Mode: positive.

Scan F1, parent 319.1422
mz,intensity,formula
55.0549,16,C4H7+
57.0707,17,C4H9+
67.0549,18,C5H7+
69.0705,57,C5H9+
81.0704,39,C6H9+
83.0861,45,C6H11+
95.0860,51,C7H11+
97.1016,47,C7H13+
107.0859,10,C8H11+
109.1015,33,C8H13+
111.1171,31,C8H15+
119.0856,15,C9H11+
121.1015,19,C9H13+ (loss of C9H5F3N2)
123.1170,24,C9H15+ (loss of C9H3F3N2)
133.1013,23,C10H13+ (loss of C8H5F3N2)
135.1169,24,C10H15+ (loss of C8H3F3N2)
137.0958,13,
137.1326,16,C10H17+ (loss of C8HF3N2)
147.1167,25,C11H15+ (loss of C7H3F3N2)
151.1119,16,
151.1474,10,
161.1325,23,C12H17+ (loss of C6HF3N2)
165.1274,16,
175.1476,10,
217.1950,45,
218.1984,10,
235.2055,31,
251.2003,40,
260.8744,38,
290.8400,46,
301.1328,12,
304.8652,30,
315.1089,14,
316.1346,13,
317.1265,100,
319.1420,65,C18H18F3N2+ precursor
Call: Precursor ion composition C18H18F3N2+; no structure assigned. tR 27.5 min.

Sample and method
Organism or sample type: Vulcanidas insolatus
MS platform: Q Exactive
Study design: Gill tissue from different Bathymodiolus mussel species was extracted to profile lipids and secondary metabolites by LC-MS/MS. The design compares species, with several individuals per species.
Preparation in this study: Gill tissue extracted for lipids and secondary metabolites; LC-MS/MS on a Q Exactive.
Material: gill tissue
Data set: Bathymodiolus comp
